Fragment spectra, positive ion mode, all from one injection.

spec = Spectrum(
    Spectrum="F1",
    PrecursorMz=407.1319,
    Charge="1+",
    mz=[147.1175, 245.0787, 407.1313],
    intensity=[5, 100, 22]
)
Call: Likely formula C18H24O9 ([M+Na]+, ion C18H24NaO9+). Estimated probability 0.95. Retention time: 192 s.
Annotated peaks: 147.1175 = C11H15+; 245.0787 = C12H14NaO4+; 407.1313 = C18H24NaO9+ precursor

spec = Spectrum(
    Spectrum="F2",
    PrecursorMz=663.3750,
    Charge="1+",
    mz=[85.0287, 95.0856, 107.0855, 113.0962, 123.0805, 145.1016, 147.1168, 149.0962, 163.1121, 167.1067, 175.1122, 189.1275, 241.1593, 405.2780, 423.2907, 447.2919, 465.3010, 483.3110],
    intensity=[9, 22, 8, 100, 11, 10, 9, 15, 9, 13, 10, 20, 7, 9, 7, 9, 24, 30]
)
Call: Composition C36H55O11+; not identified further. Class: Steroids and steroid derivatives. Estimated probability 0.99. Retention time: 192 s.
Annotated peaks: 85.0287 = C4H5O2+; 95.0856 = C7H11+; 107.0855 = C8H11+; 113.0962 = C7H13O+; 123.0805 = C8H11O+; 145.1016 = C11H13+; 147.1168 = C11H15+; 149.0962 = C10H13O+; 163.1121 = C11H15O+; 167.1067 = C10H15O2+; 175.1122 = C12H15O+; 189.1275 = C13H17O+; 241.1593 = C17H21O+; 405.2780 = C28H37O2+; 423.2907 = C28H39O3+; 465.3010 = C30H41O4+; 483.3110 = C30H43O5+

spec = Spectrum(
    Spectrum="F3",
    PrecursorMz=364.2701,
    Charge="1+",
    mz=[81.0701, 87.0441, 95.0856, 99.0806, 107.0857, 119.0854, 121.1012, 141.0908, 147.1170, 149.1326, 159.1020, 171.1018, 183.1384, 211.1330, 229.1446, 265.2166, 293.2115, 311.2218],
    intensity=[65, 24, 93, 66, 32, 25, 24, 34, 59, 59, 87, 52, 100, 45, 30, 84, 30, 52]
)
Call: Likely formula C18H34O6 ([M+NH4]+, ion C18H38NO6+). Estimated probability 0.98. Retention time: 197 s.
Annotated peaks: 81.0701 = C6H9+; 87.0441 = C4H7O2+; 95.0856 = C7H11+; 99.0806 = C6H11O+; 107.0857 = C8H11+; 119.0854 = C9H11+; 121.1012 = C9H13+; 141.0908 = C8H13O2+; 147.1170 = C11H15+; 149.1326 = C11H17+; 159.1020 = C8H15O3+; 171.1018 = C9H15O3+; 183.1384 = C11H19O2+; 265.2166 = C17H29O2+; 293.2115 = C18H29O3+; 311.2218 = C18H31O4+

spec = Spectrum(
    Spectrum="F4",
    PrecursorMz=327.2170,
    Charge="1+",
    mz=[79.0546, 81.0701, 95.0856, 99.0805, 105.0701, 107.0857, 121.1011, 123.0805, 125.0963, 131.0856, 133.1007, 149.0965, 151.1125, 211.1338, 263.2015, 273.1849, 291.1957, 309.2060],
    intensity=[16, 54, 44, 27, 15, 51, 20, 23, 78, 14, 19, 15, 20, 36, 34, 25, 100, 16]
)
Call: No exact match. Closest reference: FA 18:2;O3 ([M+H-H2O]+ 311.2217), shifted by +15.9949 (+O). Ion formula C18H31O5+. Probably an extra oxygen (hydroxylated or oxidized form); the site is not known. The scaffold is a hypothesis. Retention time: 199 s.
Annotated peaks: 79.0546 = C6H7+; 81.0701 = C6H9+; 95.0856 = C7H11+; 99.0805 = C6H11O+; 105.0701 = C8H9+; 107.0857 = C8H11+; 121.1011 = C9H13+; 123.0805 = C8H11O+; 125.0963 = C8H13O+; 131.0856 = C10H11+; 133.1007 = C10H13+; 149.0965 = C10H13O+; 151.1125 = C10H15O+; 211.1338 = C12H19O3+; 273.1849 = C18H25O2+; 291.1957 = C18H27O3+; 309.2060 = C18H29O4+

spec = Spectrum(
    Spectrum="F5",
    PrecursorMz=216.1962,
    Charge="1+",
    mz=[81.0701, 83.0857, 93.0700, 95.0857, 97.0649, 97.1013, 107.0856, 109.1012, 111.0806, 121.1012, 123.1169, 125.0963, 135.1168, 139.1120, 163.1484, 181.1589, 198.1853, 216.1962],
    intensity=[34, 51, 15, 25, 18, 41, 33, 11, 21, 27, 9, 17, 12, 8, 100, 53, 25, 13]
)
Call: Composition C12H26NO2+; not identified further. Estimated probability 1.00. Retention time: 206 s.
Annotated peaks: 81.0701 = C6H9+; 83.0857 = C6H11+; 93.0700 = C7H9+; 95.0857 = C7H11+; 97.0649 = C6H9O+; 97.1013 = C7H13+; 107.0856 = C8H11+; 109.1012 = C8H13+; 111.0806 = C7H11O+; 121.1012 = C9H13+; 123.1169 = C9H15+; 135.1168 = C10H15+; 139.1120 = C9H15O+; 163.1484 = C12H19+; 181.1589 = C12H21O+; 198.1853 = C12H24NO+; 216.1962 = C12H26NO2+ precursor

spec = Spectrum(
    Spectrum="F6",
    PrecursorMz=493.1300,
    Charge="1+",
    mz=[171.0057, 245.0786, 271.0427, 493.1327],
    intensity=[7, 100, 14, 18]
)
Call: Likely formula C21H26O12 ([M+Na]+, ion C21H26NaO12+). Estimated probability 0.99. Retention time: 207 s.
Chance of each structure for C21H26O12 [M+Na]+: CCCCOC(=O)c1ccccc1C(=O)OC1OC(COC(=O)CC(=O)O)C(O)C(O)C1O (in silico) (0.14); none of these (0.86)
Annotated peaks: 245.0786 = C12H14NaO4+; 271.0427 = C9H12NaO8+; 493.1327 = C21H26NaO12+ precursor

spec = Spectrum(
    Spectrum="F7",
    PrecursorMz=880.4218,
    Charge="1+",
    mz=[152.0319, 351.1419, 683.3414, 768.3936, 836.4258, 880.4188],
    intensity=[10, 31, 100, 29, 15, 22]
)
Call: Unknown. Retention time: 195 s.

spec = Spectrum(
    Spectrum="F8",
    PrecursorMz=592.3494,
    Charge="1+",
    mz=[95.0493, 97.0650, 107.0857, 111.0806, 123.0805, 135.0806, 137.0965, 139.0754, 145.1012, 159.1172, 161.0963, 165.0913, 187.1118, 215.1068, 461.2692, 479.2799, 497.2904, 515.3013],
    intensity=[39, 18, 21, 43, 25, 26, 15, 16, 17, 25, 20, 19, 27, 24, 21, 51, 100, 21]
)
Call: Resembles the [M+NH4]+ spectrum of Cucurbitacin q1 (CC(=O)OC(C)(C)C=CC(=O)C(C)(O)C1C(O)CC2(C)C3CC=C4C(CC(O)C(O)C4(C)C)C3(C)C(=O)CC12C, m/z 578.3687); the precursor differs by +O -H2. That gives C32H46O9 ([M+NH4]+). The scaffold is a hypothesis. Retention time: 204 s.
Annotated peaks: 95.0493 = C6H7O+; 97.0650 = C6H9O+; 107.0857 = C8H11+; 111.0806 = C7H11O+; 123.0805 = C8H11O+; 135.0806 = C9H11O+; 137.0965 = C9H13O+; 139.0754 = C8H11O2+; 145.1012 = C11H13+; 159.1172 = C12H15+; 161.0963 = C11H13O+; 165.0913 = C10H13O2+; 187.1118 = C13H15O+; 461.2692 = C30H37O4+; 479.2799 = C30H39O5+; 497.2904 = C30H41O6+; 515.3013 = C30H43O7+

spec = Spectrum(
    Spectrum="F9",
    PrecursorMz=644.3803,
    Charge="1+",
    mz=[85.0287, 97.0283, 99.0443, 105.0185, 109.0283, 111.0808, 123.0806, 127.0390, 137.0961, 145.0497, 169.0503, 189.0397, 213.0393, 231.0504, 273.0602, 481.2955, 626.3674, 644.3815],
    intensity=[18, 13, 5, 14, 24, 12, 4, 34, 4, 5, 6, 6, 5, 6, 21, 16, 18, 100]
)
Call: Formula only (level 4): ion C36H54NO9+; adduct uncertain. Retention time: 201 s.
Annotated peaks: 85.0287 = C4H5O2+; 97.0283 = C5H5O2+; 99.0443 = C5H7O2+; 105.0185 = C3H5O4+; 109.0283 = C6H5O2+; 111.0808 = C7H11O+; 123.0806 = C8H11O+; 127.0390 = C6H7O3+; 137.0961 = C9H13O+; 145.0497 = C6H9O4+; 169.0503 = C8H9O4+; 189.0397 = C7H9O6+; 213.0393 = C9H9O6+; 231.0504 = C9H11O7+; 273.0602 = C11H13O8+; 481.2955 = C30H41O5+; 626.3674 = C36H52NO8+; 644.3815 = C36H54NO9+ precursor

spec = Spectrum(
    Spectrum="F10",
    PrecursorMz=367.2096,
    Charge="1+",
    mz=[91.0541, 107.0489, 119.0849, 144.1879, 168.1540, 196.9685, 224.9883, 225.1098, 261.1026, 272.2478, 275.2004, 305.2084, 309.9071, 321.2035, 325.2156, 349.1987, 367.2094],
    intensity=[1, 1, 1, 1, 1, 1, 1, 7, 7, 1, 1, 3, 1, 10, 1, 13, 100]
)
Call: Likely formula C18H32O6 ([M+Na]+, ion C18H32NaO6+). Estimated probability 0.94. Retention time: 201 s.
Annotated peaks: 91.0541 = C7H7+; 107.0489 = C7H7O+; 119.0849 = C9H11+; 225.1098 = C10H18NaO4+; 275.2004 = C18H27O2+; 305.2084 = C17H30NaO3+; 321.2035 = C17H30NaO4+; 349.1987 = C18H30NaO5+; 367.2094 = C18H32NaO6+ precursor

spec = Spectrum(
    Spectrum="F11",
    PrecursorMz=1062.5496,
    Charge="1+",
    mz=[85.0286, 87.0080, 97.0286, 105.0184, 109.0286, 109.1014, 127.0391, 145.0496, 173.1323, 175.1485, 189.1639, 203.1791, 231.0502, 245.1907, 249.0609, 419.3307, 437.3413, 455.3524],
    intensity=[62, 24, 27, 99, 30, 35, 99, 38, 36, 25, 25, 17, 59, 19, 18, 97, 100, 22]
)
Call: Likely formula C51H80O22 ([M+NH4]+, ion C51H84NO22+). Class: Prenol lipids. Estimated probability 0.97. Retention time: 199 s.
Annotated peaks: 85.0286 = C4H5O2+; 87.0080 = C3H3O3+; 97.0286 = C5H5O2+; 105.0184 = C3H5O4+; 109.0286 = C6H5O2+; 109.1014 = C8H13+; 127.0391 = C6H7O3+; 145.0496 = C6H9O4+; 173.1323 = C13H17+; 175.1485 = C13H19+; 189.1639 = C14H21+; 203.1791 = C15H23+; 231.0502 = C9H11O7+; 245.1907 = C17H25O+; 249.0609 = C9H13O8+; 419.3307 = C30H43O+; 437.3413 = C30H45O2+; 455.3524 = C30H47O3+

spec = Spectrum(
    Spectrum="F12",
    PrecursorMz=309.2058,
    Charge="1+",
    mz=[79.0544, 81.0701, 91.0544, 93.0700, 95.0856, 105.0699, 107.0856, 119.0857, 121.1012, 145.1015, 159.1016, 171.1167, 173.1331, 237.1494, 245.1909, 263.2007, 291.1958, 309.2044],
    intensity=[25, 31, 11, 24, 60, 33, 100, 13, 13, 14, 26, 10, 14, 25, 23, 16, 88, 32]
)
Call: Composition C18H29O4+; not identified further. Estimated probability 0.98. Retention time: 211 s.
Annotated peaks: 79.0544 = C6H7+; 81.0701 = C6H9+; 91.0544 = C7H7+; 93.0700 = C7H9+; 95.0856 = C7H11+; 105.0699 = C8H9+; 107.0856 = C8H11+; 119.0857 = C9H11+; 121.1012 = C9H13+; 145.1015 = C11H13+; 159.1016 = C8H15O3+; 173.1331 = C13H17+; 237.1494 = C14H21O3+; 245.1909 = C17H25O+; 263.2007 = C17H27O2+; 291.1958 = C18H27O3+; 309.2044 = C18H29O4+ precursor

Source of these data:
Organism: Cucumis melo
MS platform: Q Exactive
Preparation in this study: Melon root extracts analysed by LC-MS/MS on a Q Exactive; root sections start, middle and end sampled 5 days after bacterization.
Time: 5 days
Material: root, start section
Data set: bacterized roots
